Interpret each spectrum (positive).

add_spectrum(id="S1", precursor_mz=518.3210, z="1+", mz=[86.094,104.107,146.980,184.073,313.274,314.278,457.337,459.248,460.250,479.312,515.322,515.394,516.385,518.321], height=[125,292,82,543,60,42,46,498,157,258,85,58,60,1000], ion=["","C5H14NO+","","","C19H37O3+","","","C21H41NaO7P+ (C3H9N lost)","","","","","","C24H50NNaO7P+ (precursor)"])
ID: Composition C24H50NNaO7P+; not identified further. Likely class: Glycerophospholipids. Estimated probability 1.00. It comes off at 7.5 min.

add_spectrum(id="S2", precursor_mz=310.2742, z="1+", mz=[79.054,81.069,86.059,95.084,105.068,119.087,123.114,175.148,179.180,262.252,292.264,293.214,293.264,310.274], height=[73,261,99,180,67,81,86,99,134,100,1000,75,86,348], ion=["C6H7+","C6H9+","","","","","","","C13H23+","C18H32N+ (CH4O2 lost)","C19H34NO+ (H2O lost)","","","C19H36NO2+ (precursor)"])
ID: Composition C19H36NO2+; not identified further. Estimated probability 0.99. It comes off at 6.5 min.

add_spectrum(id="S3", precursor_mz=478.2931, z="1+", mz=[104.106,149.099,184.074,306.280,307.280,337.275,338.279,458.363,459.349,475.796,476.281,476.315,476.363,478.289], height=[134,259,465,453,82,1000,130,79,66,62,64,69,66,206], ion=["C5H14NO+","","C5H15NO4P+","C20H36NO+","","C21H37O3+","","","","","","","","C23H45NO7P+ (precursor)"])
ID: Composition C23H45NO7P+; not identified further. Estimated probability 0.99. It comes off at 7.0 min.

add_spectrum(id="S4", precursor_mz=412.2459, z="1+", mz=[133.101,225.166,240.233,271.227,272.237,351.190,393.305,394.237,394.285,395.236,395.290,397.323,410.257,412.246], height=[117,95,135,1000,120,163,100,207,98,157,201,160,172,616], ion=["C10H13+","","C15H30NO+","C16H31O3+","","","","C18H37NO6P+ (H2O lost)","","","","","","C18H39NO7P+ (precursor)"])
ID: Fragments are those of a lysophosphatidylethanolamine. Mass fits LPE 13:0, C18H38NO7P, as [M+H]+. It comes off at 6.0 min.

add_spectrum(id="S5", precursor_mz=315.2530, z="1+", mz=[81.069,95.085,109.102,121.101,123.117,137.134,173.118,179.144,261.220,279.232,280.238,297.244,298.244,315.255], height=[194,270,265,106,281,149,97,124,268,1000,255,383,106,110], ion=["C6H9+","C7H11+","C8H13+","C9H13+","C9H15+","","C9H17O3+","","","C18H31O2+ (2 H2O lost)","","C18H33O3+ (H2O lost)","","C18H35O4+ (precursor)"])
ID: Composition C18H35O4+; not identified further. May be an in-source fragment. Estimated probability 1.00. It comes off at 6.0 min.

add_spectrum(id="S6", precursor_mz=297.2423, z="1+", mz=[81.069,95.085,109.101,121.102,123.119,137.131,147.115,149.130,165.127,243.211,261.222,279.231,280.236,297.243], height=[236,212,225,91,81,208,85,73,115,78,172,1000,206,736], ion=["C6H9+","C7H11+","C8H13+","C9H13+","","","","","C11H17O+","C18H27+ (3 H2O lost)","C18H29O+ (2 H2O lost)","C18H31O2+ (H2O lost)","","C18H33O3+ (precursor)"])
ID: Composition C18H33O3+; not identified further. May be an in-source fragment. Estimated probability 1.00. It comes off at 6.0 min.

add_spectrum(id="S7", precursor_mz=443.3520, z="1+", mz=[133.100,149.133,161.132,175.149,177.163,189.165,203.178,221.154,231.174,407.327,425.340,426.345,441.372,443.352], height=[201,152,161,225,251,258,230,196,148,154,1000,258,251,563], ion=["","C11H17+","C12H17+","C13H19+","C13H21+","C14H21+","","C14H21O2+","C16H23O+","","C29H45O2+ (H2O lost)","","","C29H47O3+ (precursor)"])
ID: Composition C29H47O3+; not identified further. Estimated probability 1.00. It comes off at 7.5 min.

add_spectrum(id="S8", precursor_mz=803.5442, z="1+", mz=[355.267,391.290,392.293,411.249,412.251,413.266,414.270,415.269,431.274,801.528,803.542], height=[24,27,26,225,72,1000,281,23,32,77,175], ion=["","","","C24H36NaO4+","","C24H38NaO4+","","","","","C48H76NaO8+ (precursor)"])
ID: Composition C48H76NaO8+; not identified further. Likely class: Steroids and steroid derivatives. Estimated probability 1.00. It comes off at 6.3 min.

add_spectrum(id="S9", precursor_mz=468.3079, z="1+", mz=[76.076,135.120,145.100,155.015,189.129,189.166,193.161,313.273,327.289,427.355,428.361,450.293,466.290,468.307], height=[122,227,139,152,253,217,175,662,649,765,140,312,212,1000], ion=["C3H10NO+","","C11H13+","","","","","C19H37O3+","C20H39O3+","","","","","C22H47NO7P+ (precursor)"])
ID: Fragments are those of a lysophosphatidylethanolamine. Mass fits LPE 17:0, C22H46NO7P, as [M+H]+. The spectrum gives chain length, not branching or attachment site. It comes off at 7.6 min.

add_spectrum(id="S10", precursor_mz=466.2946, z="1+", mz=[81.070,149.095,155.011,189.128,229.048,294.276,304.252,313.272,325.273,326.276,329.285,463.289,463.384,464.306], height=[245,327,576,514,436,280,237,1000,922,350,230,202,206,521], ion=["C6H9+","C10H13O+","C3H8O5P+","","C6H14O7P+","","","","C20H37O3+","","","","",""])
ID: Fragments are those of a lysophosphatidylethanolamine. Mass fits LPE 17:1, C22H44NO7P, as [M+H]+. The chain is known only by its carbons and double bonds. It comes off at 7.4 min.

add_spectrum(id="S11", precursor_mz=406.3422, z="1+", mz=[95.058,135.117,217.190,243.210,319.310,333.265,333.326,334.332,345.329,360.339,361.345,362.352,363.364,406.343], height=[10,15,10,10,11,10,344,60,17,91,28,77,17,1000], ion=["","C10H15+","","","","","C22H41N2+ (C2H3NO2 lost)","","","C23H42N3+ (CH2O2 lost)","","C23H44N3+ (CO2 lost)","","C24H44N3O2+ (precursor)"])
ID: Likely formula C24H43N3O2 ([M+H]+, ion C24H44N3O2+). Likely class: Carboxylic acids and derivatives. Estimated probability 0.95. It comes off at 6.9 min.

add_spectrum(id="S12", precursor_mz=454.2937, z="1+", mz=[135.116,149.096,161.132,175.148,187.148,189.163,193.158,282.280,313.274,393.315,411.325,421.344,439.321,439.353], height=[524,755,544,566,495,665,636,649,748,562,1000,677,859,855], ion=["C10H15+","C10H13O+","C12H17+","C13H19+","C14H19+","C14H21+","C13H21O+","","C19H37O3+","","","","",""])
ID: Fragments are those of a lysophosphatidylethanolamine. Mass fits LPE 16:0, C21H44NO7P, as [M+H]+. It comes off at 7.2 min.

add_spectrum(id="S13", precursor_mz=466.2922, z="1+", mz=[104.106,137.133,149.097,294.281,313.281,325.274,326.279,390.170,399.282,447.324,448.276,464.368,464.420,466.293], height=[170,99,69,126,66,1000,256,63,66,88,144,154,89,524], ion=["C5H14NO+","C10H17+","C10H13O+","","","C20H37O3+","","","","","","","","C22H45NO7P+ (precursor)"])
ID: Composition C22H45NO7P+; not identified further. Estimated probability 0.99. It comes off at 7.3 min.

add_spectrum(id="S14", precursor_mz=273.2427, z="1+", mz=[85.101,97.098,99.115,111.080,121.100,129.091,135.117,149.135,195.179,219.212,220.212,237.222,238.225,255.232], height=[144,173,130,264,218,384,230,153,197,931,134,712,161,1000], ion=["C6H13+","","","C7H11O+","","C7H13O2+","C10H15+","","","","","C16H29O+ (2 H2O lost)","","C16H31O2+ (H2O lost)"])
ID: Composition C16H33O3+; not identified further. Estimated probability 1.00. It comes off at 7.2 min.
Ranked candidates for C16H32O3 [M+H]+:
  3-Hydroxyhexadecanoic acid, CCCCCCCCCCCCCC(O)CC(=O)O, p=0.14
  10-hydroxypalmitic acid, CCCCCCC(O)CCCCCCCCC(=O)O, p=0.03
  none of these, p=0.83

add_spectrum(id="S15", precursor_mz=298.2737, z="1+", mz=[79.055,91.947,100.081,145.111,225.155,230.164,238.103,250.253,262.250,274.161,279.231,280.264,281.266,298.276], height=[68,65,67,111,94,73,68,119,93,85,122,1000,384,165], ion=["","","","","","","","C17H32N+ (CH4O2 lost)","","","","C18H34NO+ (H2O lost)","","C18H36NO2+ (precursor)"])
ID: Composition C18H36NO2+; not identified further. Estimated probability 0.99. It comes off at 6.4 min.
Ranked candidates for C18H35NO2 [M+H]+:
  Cassine, CC(=O)CCCCCCCCCCC1CCC(O)C(C)N1, p=0.14
  none of these, p=0.86

add_spectrum(id="S16", precursor_mz=310.2744, z="1+", mz=[81.070,95.084,101.072,125.133,137.131,148.928,171.116,236.079,263.145,274.103,274.250,292.264,293.266,297.157], height=[196,188,68,116,95,95,82,70,72,70,86,1000,196,74], ion=["C6H9+","","","C9H17+","","","","","","","","C19H34NO+ (H2O lost)","",""])
ID: Composition C19H36NO2+; not identified further. Estimated probability 0.99. It comes off at 6.5 min.

add_spectrum(id="S17", precursor_mz=297.2425, z="1+", mz=[81.069,83.084,93.070,95.086,109.101,121.102,123.116,149.132,161.132,243.214,261.222,279.232,280.235,297.241], height=[162,106,103,330,233,138,132,106,106,111,187,1000,239,617], ion=["C6H9+","","C7H9+","C7H11+","C8H13+","C9H13+","C9H15+","C11H17+","C12H17+","","C18H29O+ (2 H2O lost)","C18H31O2+ (H2O lost)","","C18H33O3+ (precursor)"])
ID: Composition C18H33O3+; not identified further. May be an in-source fragment. Estimated probability 1.00. It comes off at 6.1 min.

add_spectrum(id="S18", precursor_mz=315.2529, z="1+", mz=[81.069,95.085,109.101,121.101,123.117,135.117,137.132,165.126,173.118,243.210,261.221,279.231,280.235,297.242], height=[140,197,151,84,167,72,97,71,94,85,228,1000,197,303], ion=["C6H9+","C7H11+","C8H13+","C9H13+","C9H15+","C10H15+","C10H17+","","","C18H27+ (H8O4 lost)","C18H29O+ (3 H2O lost)","C18H31O2+ (2 H2O lost)","","C18H33O3+ (H2O lost)"])
ID: Composition C18H35O4+; not identified further. May be an in-source fragment. Estimated probability 1.00. It comes off at 6.1 min.

add_spectrum(id="S19", precursor_mz=427.3571, z="1+", mz=[119.087,121.102,133.101,159.117,177.164,189.164,193.158,201.162,205.159,207.173,233.191,409.346,425.341,427.357], height=[199,230,219,200,229,495,299,260,697,354,265,367,258,1000], ion=["","C9H13+","C10H13+","C12H15+","C13H21+","C14H21+","C13H21O+","","C14H21O+","","","C29H45O+ (H2O lost)","","C29H47O2+ (precursor)"])
ID: Composition C29H47O2+; not identified further. Estimated probability 1.00. It comes off at 7.5 min.

add_spectrum(id="S20", precursor_mz=466.2933, z="1+", mz=[95.085,149.097,155.011,189.128,247.055,294.276,313.272,325.274,326.271,340.125,411.367,448.281,464.240,466.293], height=[180,344,248,313,164,219,187,779,163,193,183,214,202,1000], ion=["C7H11+","C10H13O+","C3H8O5P+","C13H17O+","","","","C20H37O3+","","","","C22H43NO6P+ (H2O lost)","","C22H45NO7P+ (precursor)"])
ID: LPE 17:1, C22H44NO7P, [M+H]+; lysophosphatidylethanolamine by its class-specific fragments. It comes off at 7.4 min.

add_spectrum(id="S21", precursor_mz=412.2461, z="1+", mz=[119.085,123.118,163.152,216.062,240.237,271.227,272.230,351.191,370.177,394.237,397.309,410.273,410.318,412.249], height=[121,69,88,69,85,1000,180,226,73,308,91,71,70,587], ion=["C9H11+","C9H15+","","C5H15NO6P+","","C16H31O3+","","","","C18H37NO6P+ (H2O lost)","","","","C18H39NO7P+ (precursor)"])
ID: lysophosphatidylethanolamine; LPE 13:0; C18H38NO7P; [M+H]+. It comes off at 6.0 min.

add_spectrum(id="S22", precursor_mz=344.3160, z="1+", mz=[88.075,97.102,252.269,254.283,264.269,270.279,282.279,283.283,300.290,301.294,326.306,344.316], height=[50,8,17,11,15,27,188,43,357,77,11,1000], ion=["C4H10NO+","","C17H34N+ (C3H8O3 lost)","","C18H34N+ (C2H8O3 lost)","C17H36NO+ (C3H6O2 lost)","C18H36NO+ (C2H6O2 lost)","","C18H38NO2+ (C2H4O lost)","","","C20H42NO3+ (precursor)"])
ID: Likely formula C20H41NO3 ([M+H]+, ion C20H42NO3+). Estimated probability 0.74. It comes off at 7.3 min.
Ranked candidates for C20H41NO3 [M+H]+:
  4-(hydroxymethyl)-2-methyl-6-tetradecyl-1,3-oxazinan-5-ol, CCCCCCCCCCCCCCC1OC(C)NC(CO)C1O, p=0.10
  none of these, p=0.90

add_spectrum(id="S23", precursor_mz=279.2319, z="1+", mz=[81.070,83.085,93.070,95.086,109.101,111.080,121.101,123.117,135.115,137.133,165.126,243.215,261.222,279.232], height=[168,36,49,108,82,42,66,60,61,40,45,68,188,1000], ion=["C6H9+","C6H11+","C7H9+","C7H11+","C8H13+","C7H11O+","C9H13+","C9H15+","","C10H17+","","","C18H29O+ (H2O lost)","C18H31O2+ (precursor)"])
ID: Composition C18H31O2+; not identified further. Estimated probability 1.00. It comes off at 6.1 min.

add_spectrum(id="S24", precursor_mz=466.2917, z="1+", mz=[98.985,149.097,150.100,151.077,155.010,173.020,189.128,325.271,326.282,411.360,448.279,449.284,464.316,466.296], height=[137,246,112,118,238,173,436,1000,266,332,186,96,146,857], ion=["","","","","C3H8O5P+","","C13H17O+","","","","","","","C22H45NO7P+ (precursor)"])
ID: Precursor ion composition C22H45NO7P+; no structure assigned. It comes off at 7.4 min.

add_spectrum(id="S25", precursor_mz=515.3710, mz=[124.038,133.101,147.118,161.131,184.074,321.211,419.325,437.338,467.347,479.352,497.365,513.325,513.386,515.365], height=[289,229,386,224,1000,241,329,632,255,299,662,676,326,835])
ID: No confident match or formula. It comes off at 6.6 min.

add_spectrum(id="S26", precursor_mz=487.3408, z="1+", mz=[119.085,135.116,175.149,189.162,199.149,201.164,221.153,235.167,411.295,451.321,469.333,470.333,485.331,487.341], height=[92,90,132,105,113,125,134,92,102,262,880,334,231,1000], ion=["C9H11+","C10H15+","C13H19+","","C15H19+","C15H21+","C14H21O2+","","","C30H43O3+ (2 H2O lost)","C30H45O4+ (H2O lost)","","","C30H47O5+ (precursor)"])
ID: Composition C30H47O5+; not identified further. Estimated probability 1.00. It comes off at 6.4 min.

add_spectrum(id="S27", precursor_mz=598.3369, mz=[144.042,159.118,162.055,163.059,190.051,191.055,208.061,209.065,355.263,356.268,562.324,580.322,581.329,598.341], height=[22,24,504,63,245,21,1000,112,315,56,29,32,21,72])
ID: No confident match or formula. It comes off at 6.4 min.

add_spectrum(id="S28", precursor_mz=454.2924, z="1+", mz=[95.085,109.102,177.164,189.164,193.160,219.174,263.202,282.279,313.274,314.277,315.282,421.345,439.355,454.292], height=[40,25,25,28,25,26,37,37,1000,169,25,66,94,99], ion=["C7H11+","","","","","","","","C19H37O3+","","","","","C21H45NO7P+ (precursor)"])
ID: [M+H]+ of LPE 16:0, C21H44NO7P (rule-based lipid annotation). It comes off at 7.3 min.

add_spectrum(id="S29", precursor_mz=417.2962, z="1+", mz=[106.050,116.033,119.086,145.060,163.072,237.220,266.250,284.260,312.252,313.256,399.286,400.285,415.237,417.298], height=[414,77,81,268,201,281,60,97,1000,200,509,153,120,153], ion=["C3H8NO3+","C4H6NO3+","C9H11+","C5H9N2O3+","C5H11N2O4+","","","","C18H34NO3+","","C21H39N2O5+ (H2O lost)","","","C21H41N2O6+ (precursor)"])
ID: Likely formula C21H40N2O6 ([M+H]+, ion C21H41N2O6+). Estimated probability 0.96. It comes off at 7.2 min.
Ranked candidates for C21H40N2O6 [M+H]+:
  CCCCCCCCCCCCCC(O)CC(=O)NCC(=O)NC(CO)C(=O)O (in silico), p=0.20
  CC(C)CCCCCCCCCCC(O)CC(=O)NCC(=O)NC(CO)C(=O)O (in silico), p=0.04
  none of these, p=0.76

add_spectrum(id="S30", precursor_mz=466.2925, z="1+", mz=[98.986,149.094,155.007,173.020,189.129,294.278,313.275,325.274,326.279,448.281,463.302,463.343,464.316,466.291], height=[93,169,155,101,294,147,286,1000,138,212,100,83,98,997], ion=["","","","C3H10O6P+","","C19H36NO+","C19H37O3+","C20H37O3+","","C22H43NO6P+ (H2O lost)","","","","C22H45NO7P+ (precursor)"])
ID: Composition C22H45NO7P+; not identified further. Likely class: Glycerophospholipids. Estimated probability 1.00. It comes off at 7.4 min.

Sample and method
Organism or sample type: Mus musculus
Acquired on: maXis
Extract: ethanol-water (9:1)
Time: 4 months
Strain: FVB
Material: feces
Method: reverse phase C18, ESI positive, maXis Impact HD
Antibiotics: none
Treatment: normal chow diet
Health: no IgA
Data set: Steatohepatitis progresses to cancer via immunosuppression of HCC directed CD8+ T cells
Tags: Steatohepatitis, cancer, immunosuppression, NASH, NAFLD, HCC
